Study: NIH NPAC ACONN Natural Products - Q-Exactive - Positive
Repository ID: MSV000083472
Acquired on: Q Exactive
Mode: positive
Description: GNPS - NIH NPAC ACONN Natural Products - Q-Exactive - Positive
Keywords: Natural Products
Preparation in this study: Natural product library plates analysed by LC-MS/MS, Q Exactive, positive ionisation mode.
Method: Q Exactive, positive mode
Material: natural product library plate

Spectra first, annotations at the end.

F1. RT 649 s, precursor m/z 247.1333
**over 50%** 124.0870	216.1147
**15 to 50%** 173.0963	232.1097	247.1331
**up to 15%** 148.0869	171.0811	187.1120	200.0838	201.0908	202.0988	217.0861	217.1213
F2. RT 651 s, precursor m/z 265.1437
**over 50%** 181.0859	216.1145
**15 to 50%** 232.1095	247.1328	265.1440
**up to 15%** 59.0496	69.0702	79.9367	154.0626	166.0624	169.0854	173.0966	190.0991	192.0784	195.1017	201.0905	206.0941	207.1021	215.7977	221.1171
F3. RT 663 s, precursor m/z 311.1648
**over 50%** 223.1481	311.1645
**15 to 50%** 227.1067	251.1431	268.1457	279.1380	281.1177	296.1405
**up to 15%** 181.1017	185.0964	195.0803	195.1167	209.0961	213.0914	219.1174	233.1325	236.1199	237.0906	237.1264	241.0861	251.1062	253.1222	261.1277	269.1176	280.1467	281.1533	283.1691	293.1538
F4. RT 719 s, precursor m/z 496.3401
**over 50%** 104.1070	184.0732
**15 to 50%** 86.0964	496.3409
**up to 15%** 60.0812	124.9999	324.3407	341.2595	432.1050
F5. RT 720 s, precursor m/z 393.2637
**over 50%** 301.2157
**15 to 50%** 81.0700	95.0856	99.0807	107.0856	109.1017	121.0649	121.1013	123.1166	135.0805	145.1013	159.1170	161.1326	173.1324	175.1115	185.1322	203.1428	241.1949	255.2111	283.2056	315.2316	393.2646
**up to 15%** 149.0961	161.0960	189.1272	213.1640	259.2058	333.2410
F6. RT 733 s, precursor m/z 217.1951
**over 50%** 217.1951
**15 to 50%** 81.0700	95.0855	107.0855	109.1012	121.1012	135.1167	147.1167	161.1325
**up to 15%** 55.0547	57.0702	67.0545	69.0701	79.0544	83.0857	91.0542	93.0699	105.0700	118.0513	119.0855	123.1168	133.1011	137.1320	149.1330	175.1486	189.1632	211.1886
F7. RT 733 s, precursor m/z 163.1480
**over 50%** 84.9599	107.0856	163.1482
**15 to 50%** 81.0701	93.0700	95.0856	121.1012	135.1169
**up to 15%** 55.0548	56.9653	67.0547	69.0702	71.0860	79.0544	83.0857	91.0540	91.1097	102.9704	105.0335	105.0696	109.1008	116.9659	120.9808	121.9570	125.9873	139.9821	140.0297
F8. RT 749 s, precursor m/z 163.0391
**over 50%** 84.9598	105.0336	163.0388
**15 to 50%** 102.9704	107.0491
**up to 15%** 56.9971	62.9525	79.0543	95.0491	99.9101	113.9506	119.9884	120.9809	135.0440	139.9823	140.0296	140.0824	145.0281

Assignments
F1 (247.1333): Composition C15H19O3+; not identified further. Confidence 1.00.
F2 (265.1437): Composition C15H21O4+; not identified further.
F3 (311.1648): Composition C20H23O3+; not identified further.
F4 (496.3401): Lipid: LPC 16:0 (C24H50NO7P, [M+H]+).
F5 (393.2637): Fragment formulas: 301.2157 C20H29O2+, 283.2056 C20H27O+, 159.1170 C12H15+, 135.0805 C9H11O+, 109.1017 C8H13+, 81.0700 C6H9+. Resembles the [M+H]+ spectrum of 5-[5-(acetyloxymethyl)-1,2,4a-trimethyl-7-oxo-3,4,8,8a-tetrahydro-2H-naphthalen-1-yl]-3-methylpentanoic acid (CC(=O)OCC1=CC(=O)CC2C1(C)CCC(C)C2(C)CCC(C)CC(=O)O, m/z 379.2479); the precursor differs by +CH2. That gives C23H36O5 ([M+H]+). Suggests one more CH2 (methylated form or homolog). Treat the relationship as a lead only.
F6 (217.1951): Composition C16H25+; not identified further.
F7 (163.1480): Composition C12H19+; not identified further.
F8 (163.0391): Composition C9H7O3+; not identified further.
